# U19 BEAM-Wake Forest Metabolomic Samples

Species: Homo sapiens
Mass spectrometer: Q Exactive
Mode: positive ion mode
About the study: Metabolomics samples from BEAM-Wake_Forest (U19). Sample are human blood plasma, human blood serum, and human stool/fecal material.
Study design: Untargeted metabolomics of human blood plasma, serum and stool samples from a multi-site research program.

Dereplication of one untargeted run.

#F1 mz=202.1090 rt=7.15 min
pk 202.109 42 C10H12N5+ (precursor)
pk 179.093 18
pk 163.098 6 C8H11N4+
pk 162.090 8
pk 162.085 7
pk 162.078 8 C7H8N5+
pk 161.082 100 C8H9N4+
pk 136.087 7 C7H10N3+
pk 134.072 10 C7H8N3+
pk 128.144 32
pk 121.063 5
pk 120.056 20 C6H6N3+
pk 119.061 8 C7H7N2+
pk 110.071 5 C5H8N3+
pk 93.045 11 C5H5N2+
pk 81.045 5 C4H5N2+
pk 79.029 11 C4H3N2+
pk 68.050 7 C4H6N+
Result: The ion is C10H12N5+.

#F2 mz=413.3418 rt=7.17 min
pk 413.341 13 C28H45O2+ (precursor)
pk 395.331 31 C28H43O+
pk 271.206 14 C19H27O+
pk 205.122 15 C13H17O2+
pk 191.107 25 C12H15O2+
pk 177.091 15 C11H13O2+
pk 151.075 100 C9H11O2+
pk 149.096 17 C10H13O+
pk 135.117 16 C10H15+
pk 133.102 17 C10H13+
pk 119.086 38 C9H11+
pk 109.101 39 C8H13+
pk 107.086 26 C8H11+
pk 95.085 36 C7H11+
pk 83.086 14 C6H11+
pk 81.070 27 C6H9+
pk 69.070 61 C5H9+
pk 62.060 13
Result: The ion is C28H45O2+.

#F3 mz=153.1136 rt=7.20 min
pk 153.114 68 C7H13N4+ (precursor)
pk 136.087 28 C7H10N3+
pk 114.103 9 C5H12N3+
pk 113.107 8 C6H13N2+
pk 112.087 100 C5H10N3+
pk 111.092 44 C6H11N2+
pk 111.079 20
pk 110.071 30 C5H8N3+
pk 109.076 11 C6H9N2+
pk 97.076 9 C5H9N2+
pk 95.060 24 C5H7N2+
pk 85.076 16 C4H9N2+
pk 83.061 7 C4H7N2+
pk 72.081 12 C4H10N+
pk 71.061 13 C3H7N2+
pk 70.065 32 C4H8N+
pk 69.045 8 C3H5N2+
pk 68.050 9 C4H6N+
Result: The ion is C7H13N4+.

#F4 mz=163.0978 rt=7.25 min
pk 163.098 71 C8H11N4+ (precursor)
pk 148.087 6
pk 140.082 10
pk 136.087 30 C7H10N3+
pk 124.087 7 C6H10N3+
pk 123.079 41 C6H9N3+•
pk 123.075 7
pk 122.071 100 C6H8N3+
pk 121.076 5 C7H9N2+
pk 121.064 10 C6H7N3+•
pk 105.034 4
pk 97.076 14 C5H9N2+
pk 95.060 10 C5H7N2+
pk 83.060 7 C4H7N2+
pk 82.053 42
pk 81.045 38 C4H5N2+
pk 80.037 4
pk 54.034 38 C3H4N+
Result: The ion is C8H11N4+.

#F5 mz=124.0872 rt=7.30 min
pk 124.087 100 C6H10N3+ (precursor)
pk 107.060 3 C6H7N2+
pk 97.076 1 C5H9N2+
pk 96.068 1
pk 95.060 1 C5H7N2+
pk 84.044 4
pk 83.060 23 C4H7N2+
pk 82.053 19
pk 81.045 11 C4H5N2+
pk 68.050 2 C4H6N+
pk 56.050 2 C3H6N+
pk 54.034 2 C3H4N+
Result: The ion is C6H10N3+.

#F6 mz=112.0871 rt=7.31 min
pk 112.087 100 C5H10N3+ (precursor)
pk 96.081 12
pk 95.060 12 C5H7N2+
pk 85.076 8 C4H9N2+
pk 83.060 74 C4H7N2+
pk 71.061 19 C3H7N2+
pk 70.065 39 C4H8N+
pk 69.045 4 C3H5N2+
pk 68.050 7 C4H6N+
pk 56.050 3 C3H6N+
pk 54.034 10 C3H4N+
Result: Ion C5H10N3+, likely [M+H]+ of C5H9N3; structure open.

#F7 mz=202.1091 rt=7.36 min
pk 202.109 34 C10H12N5+ (precursor)
pk 179.093 16
pk 175.098 5 C9H11N4+
pk 163.098 4 C8H11N4+
pk 162.085 7
pk 162.078 5 C7H8N5+
pk 161.082 100 C8H9N4+
pk 136.087 4 C7H10N3+
pk 134.072 7 C7H8N3+
pk 128.144 18
pk 122.072 5 C6H8N3+
pk 121.064 7
pk 120.056 20 C6H6N3+
pk 93.045 10 C5H5N2+
pk 79.029 9 C4H3N2+
Result: The ion is C10H12N5+.

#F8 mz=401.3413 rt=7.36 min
pk 401.340 10 C27H45O2+ (precursor)
pk 323.273 6
pk 292.272 20
pk 291.268 100 C20H35O+
pk 177.091 5 C11H13O2+
pk 163.149 6 C12H19+
pk 151.112 5 C10H15O+
pk 135.117 6 C10H15+
pk 133.102 6 C10H13+
pk 127.112 10 C8H15O+
pk 109.102 8 C8H13+
pk 109.065 5 C7H9O+
pk 97.101 10 C7H13+
pk 95.086 10 C7H11+
pk 91.888 10
pk 83.086 5 C6H11+
pk 81.070 11 C6H9+
pk 71.086 5 C5H11+
Result: The ion is C27H45O2+. Class: Steroids and steroid derivatives.

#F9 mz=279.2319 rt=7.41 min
pk 279.232 26 C18H31O2+ (precursor)
pk 173.133 8
pk 149.133 11 C11H17+
pk 147.117 8 C11H15+
pk 137.133 13 C10H17+
pk 135.117 9 C10H15+
pk 123.117 28 C9H15+
pk 121.102 9 C9H13+
pk 119.086 8 C9H11+
pk 109.101 40 C8H13+
pk 107.086 15 C8H11+
pk 95.086 100 C7H11+
pk 93.070 10 C7H9+
pk 83.086 10 C6H11+
pk 81.070 96 C6H9+
pk 69.070 11 C5H9+
pk 67.055 52 C5H7+
pk 57.070 9 C4H9+
Result: The ion is C18H31O2+.

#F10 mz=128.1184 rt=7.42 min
pk 128.119 15 C6H14N3+ (precursor)
pk 112.095 7
pk 111.092 100 C6H11N2+
pk 85.076 39 C4H9N2+
pk 70.065 57 C4H8N+
pk 59.061 15 C2H7N2+
Result: The ion is C6H14N3+.
Possible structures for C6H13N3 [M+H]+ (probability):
- 2-(2-methyl-4,5-dihydroimidazol-1-yl)ethanamine, CC1=NCCN1CCN 10%
- something else 90%

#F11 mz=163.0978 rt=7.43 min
pk 163.098 75 C8H11N4+ (precursor)
pk 140.082 10
pk 136.087 36 C7H10N3+
pk 124.087 5 C6H10N3+
pk 123.079 46 C6H9N3+•
pk 123.075 7
pk 122.071 100 C6H8N3+
pk 121.076 4 C7H9N2+
pk 121.064 10
pk 97.076 14 C5H9N2+
pk 95.060 9 C5H7N2+
pk 83.061 4 C4H7N2+
pk 82.053 45
pk 81.045 38 C4H5N2+
pk 80.037 4
pk 54.034 41 C3H4N+
Result: The ion is C8H11N4+.

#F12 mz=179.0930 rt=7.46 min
pk 179.093 18 C8H11N4O+ (precursor)
pk 161.082 8 C8H9N4+
pk 139.098 4
pk 138.103 8
pk 138.086 7
pk 137.083 100 C6H9N4+
pk 136.087 8 C7H10N3+
pk 120.056 5 C6H6N3+
pk 112.087 6 C5H10N3+
pk 110.071 6 C5H8N3+
pk 97.076 5 C5H9N2+
pk 96.056 6 C4H6N3+
pk 95.060 21 C5H7N2+
pk 68.050 6 C4H6N+
Result: The ion is C8H11N4O+.

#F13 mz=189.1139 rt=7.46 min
pk 189.114 33 C10H13N4+ (precursor)
pk 173.082 11 C9H9N4+
pk 167.007 5
pk 163.098 6 C8H11N4+
pk 150.090 5
pk 149.082 100 C7H9N4+
pk 148.087 88 C8H10N3+
pk 147.079 7
pk 147.067 9 C7H7N4+
pk 124.087 10 C6H10N3+
pk 122.071 7 C6H8N3+
pk 108.056 11 C5H6N3+
pk 107.060 72 C6H7N2+
pk 106.053 8
pk 81.045 4 C4H5N2+
pk 80.050 12 C5H6N+
pk 67.029 67 C3H3N2+
pk 66.034 17 C4H4N+
Result: The ion is C10H13N4+.

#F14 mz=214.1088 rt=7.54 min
pk 214.109 36 C11H12N5+ (precursor)
pk 200.094 10 C10H10N5+
pk 192.020 11
pk 188.106 10 C10H12N4+•
pk 187.098 7 C10H11N4+
pk 175.099 20 C9H11N4+
pk 174.090 100 C9H10N4+•
pk 173.082 82 C9H9N4+
pk 146.072 12 C8H8N3+
pk 136.087 12 C7H10N3+
pk 134.072 19 C7H8N3+
pk 133.064 26 C7H7N3+•
pk 132.056 34 C7H6N3+
pk 122.072 11 C6H8N3+
pk 120.056 8 C6H6N3+
pk 97.076 9 C5H9N2+
pk 92.037 9
pk 91.029 7 C5H3N2+
Result: The ion is C11H12N5+.

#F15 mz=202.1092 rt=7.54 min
pk 202.109 31 C10H12N5+ (precursor)
pk 179.093 14
pk 163.098 5 C8H11N4+
pk 162.086 8
pk 161.082 100 C8H9N4+
pk 136.087 4 C7H10N3+
pk 134.072 6 C7H8N3+
pk 128.144 8
pk 124.087 4 C6H10N3+
pk 121.064 7
pk 120.056 19 C6H6N3+
pk 93.045 9 C5H5N2+
pk 79.029 8 C4H3N2+
Result: The ion is C10H12N5+.

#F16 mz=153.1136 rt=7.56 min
pk 153.114 61 C7H13N4+ (precursor)
pk 136.087 36 C7H10N3+
pk 122.071 10 C6H8N3+
pk 114.103 9 C5H12N3+
pk 112.087 100 C5H10N3+
pk 111.092 47 C6H11N2+
pk 111.079 46
pk 110.071 40 C5H8N3+
pk 109.076 13 C6H9N2+
pk 97.076 13 C5H9N2+
pk 95.060 29 C5H7N2+
pk 85.076 15 C4H9N2+
pk 83.061 10 C4H7N2+
pk 71.061 14 C3H7N2+
pk 70.065 32 C4H8N+
pk 69.045 8 C3H5N2+
pk 68.050 10 C4H6N+
pk 59.061 8 C2H7N2+
Result: The ion is C7H13N4+.

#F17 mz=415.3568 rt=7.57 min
pk 415.357 28 C28H47O2+ (precursor)
pk 206.127 6
pk 205.123 31 C13H17O2+
pk 192.110 9
pk 191.107 72 C12H15O2+
pk 177.091 33 C11H13O2+
pk 152.079 9
pk 151.076 100 C9H11O2+
pk 135.081 7 C9H11O+
pk 133.086 5
pk 119.086 12 C9H11+
pk 109.101 12 C8H13+
pk 107.086 6 C8H11+
pk 95.086 19 C7H11+
pk 89.060 14
pk 81.070 30 C6H9+
pk 71.086 6 C5H11+
pk 57.070 7 C4H9+
Result: Tentative composition C28H47O2+.

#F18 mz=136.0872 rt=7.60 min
pk 136.087 100 C7H10N3+ (precursor)
pk 134.072 14
pk 111.055 18
pk 109.076 46 C6H9N2+
pk 108.068 7 C6H8N2+•
pk 97.076 5 C5H9N2+
pk 96.068 39
pk 96.056 21 C4H6N3+
pk 95.060 55 C5H7N2+
pk 94.053 11 C5H6N2+•
pk 93.045 17 C5H5N2+
pk 81.045 5 C4H5N2+
pk 69.045 7 C3H5N2+
pk 68.050 12 C4H6N+
pk 56.050 12 C3H6N+
pk 55.042 13
pk 55.030 4 C2H3N2+
pk 54.034 7 C3H4N+
Result: The ion is C7H10N3+.

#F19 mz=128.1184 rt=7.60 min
pk 128.118 18 C6H14N3+ (precursor)
pk 112.095 8
pk 111.092 100 C6H11N2+
pk 85.076 31 C4H9N2+
pk 84.081 6 C5H10N+
pk 83.060 4 C4H7N2+
pk 70.065 48 C4H8N+
pk 60.045 5
pk 59.061 13 C2H7N2+
Result: The ion is C6H14N3+.
Possible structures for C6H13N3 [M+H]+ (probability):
- 2-(2-methyl-4,5-dihydroimidazol-1-yl)ethanamine, CC1=NCCN1CCN 10%
- something else 90%

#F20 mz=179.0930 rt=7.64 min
pk 179.093 19 C8H11N4O+ (precursor)
pk 162.103 5
pk 161.082 10 C8H9N4+
pk 139.098 5
pk 138.103 11
pk 138.086 7
pk 137.083 100 C6H9N4+
pk 136.087 7 C7H10N3+
pk 122.071 5 C6H8N3+
pk 120.056 5 C6H6N3+
pk 112.087 5 C5H10N3+
pk 110.071 8 C5H8N3+
pk 97.076 5 C5H9N2+
pk 96.056 7 C4H6N3+
pk 95.060 26 C5H7N2+
pk 81.045 7 C4H5N2+
pk 68.050 7 C4H6N+
Result: The ion is C8H11N4O+.

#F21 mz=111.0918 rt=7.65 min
pk 111.092 100 C6H11N2+ (precursor)
pk 109.076 4
pk 96.068 3
pk 95.060 14 C5H7N2+
pk 94.065 5 C6H8N+
pk 93.045 3
pk 85.076 6 C4H9N2+
pk 84.081 3 C5H10N+
pk 83.060 16 C4H7N2+
pk 81.045 5 C4H5N2+
pk 71.061 24 C3H7N2+
pk 71.037 3
pk 70.065 44 C4H8N+
pk 70.053 11
pk 69.045 26 C3H5N2+
pk 68.050 16 C4H6N+
pk 56.050 5 C3H6N+
pk 54.034 6 C3H4N+
Result: The ion is C6H11N2+.

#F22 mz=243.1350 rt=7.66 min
pk 243.136 19 C12H15N6+ (precursor)
pk 220.119 50
pk 203.113 11
pk 202.109 100 C10H12N5+
pk 179.093 24
pk 162.085 5
pk 161.082 88 C8H9N4+
pk 136.087 7 C7H10N3+
pk 120.056 9 C6H6N3+
pk 81.045 5 C4H5N2+
Result: The ion is C12H15N6+. This ion alone may not settle the call.

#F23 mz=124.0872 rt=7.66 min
pk 124.087 100 C6H10N3+ (precursor)
pk 107.060 4 C6H7N2+
pk 96.068 1
pk 95.060 1 C5H7N2+
pk 83.060 31 C4H7N2+
pk 82.053 31
pk 81.045 20 C4H5N2+
pk 68.050 2 C4H6N+
pk 56.050 2 C3H6N+
pk 54.034 3 C3H4N+
Result: The ion is C6H10N3+.

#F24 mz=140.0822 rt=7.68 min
pk 140.082 30 C6H10N3O+ (precursor)
pk 123.092 9
pk 123.075 5
pk 122.071 44 C6H8N3+
pk 108.068 7
pk 100.051 7 C3H6N3O+
pk 99.092 6
pk 99.075 4
pk 99.055 13 C4H7N2O+
pk 98.071 100 C4H8N3+
pk 97.076 11 C5H9N2+
pk 95.060 18 C5H7N2+
pk 82.065 5 C5H8N+
pk 81.045 7 C4H5N2+
pk 71.061 7 C3H7N2+
pk 58.066 4 C3H8N+
pk 58.029 10 C2H4NO+
pk 56.050 6 C3H6N+
Result: The ion is C6H10N3O+.

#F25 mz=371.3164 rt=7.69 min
pk 315.394 7
pk 147.065 81 C6H11O4+
pk 133.122 7
pk 133.086 19
pk 129.055 100 C6H9O3+
pk 118.072 9
pk 111.044 96 C6H7O2+
pk 107.081 7
pk 101.060 55 C5H9O2+
pk 95.085 12
pk 89.060 38
pk 81.070 11
pk 77.079 7
pk 73.029 9
pk 71.086 22 C5H11+
pk 69.979 7
pk 57.070 20 C4H9+
pk 55.055 10 C4H7+
Result: [M+H]+ of C22H42O4. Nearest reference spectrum Di(2-ethylhexyl) adipate, CCCCC(CC)COC(=O)CCCCC(=O)OCC(CC)CCCC; the fit is partial, so an isomer is as likely.

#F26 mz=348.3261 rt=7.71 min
pk 348.326 100 C23H42NO+ (precursor)
pk 308.901 2
pk 245.277 2
pk 204.013 2
pk 177.148 2
pk 112.076 10 C6H10NO+
pk 95.085 3 C7H11+
pk 95.049 3 C6H7O+
pk 91.889 3
pk 86.096 17 C5H12N+
pk 81.034 4 C5H5O+
pk 79.054 3 C6H7+
pk 77.901 2
pk 69.070 5 C5H9+
Result: The ion is C23H42NO+.

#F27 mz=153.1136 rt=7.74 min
pk 153.114 52 C7H13N4+ (precursor)
pk 136.087 41 C7H10N3+
pk 127.051 9
pk 122.071 13 C6H8N3+
pk 112.087 100 C5H10N3+
pk 111.092 38 C6H11N2+
pk 111.079 44
pk 110.071 32 C5H8N3+
pk 109.076 15 C6H9N2+
pk 97.076 14 C5H9N2+
pk 95.060 34 C5H7N2+
pk 85.076 12 C4H9N2+
pk 83.061 10 C4H7N2+
pk 71.061 17 C3H7N2+
pk 70.065 19 C4H8N+
pk 68.050 10 C4H6N+
pk 59.061 9 C2H7N2+
pk 56.050 9 C3H6N+
Result: The ion is C7H13N4+.

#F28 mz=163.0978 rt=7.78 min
pk 163.098 75 C8H11N4+ (precursor)
pk 140.082 8
pk 136.087 45 C7H10N3+
pk 124.087 4 C6H10N3+
pk 123.079 42 C6H9N3+•
pk 123.075 7
pk 122.071 100 C6H8N3+
pk 121.076 5 C7H9N2+
pk 121.064 9
pk 97.076 17 C5H9N2+
pk 95.060 11 C5H7N2+
pk 83.060 5 C4H7N2+
pk 82.053 45
pk 81.045 40 C4H5N2+
pk 80.037 9
pk 54.034 40 C3H4N+
Result: The ion is C8H11N4+.

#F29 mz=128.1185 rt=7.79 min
pk 128.118 14 C6H14N3+ (precursor)
pk 112.095 8
pk 111.092 100 C6H11N2+
pk 85.076 11
pk 84.081 5 C5H10N+
pk 70.065 28 C4H8N+
pk 60.045 5
pk 59.061 9
Result: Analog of 1-Methylhistamine (Cn1cnc(CCN)c1); mass difference +2.0157, +H2. That gives C6H13N3 ([M+H]+). The formula is firmer than the structure.
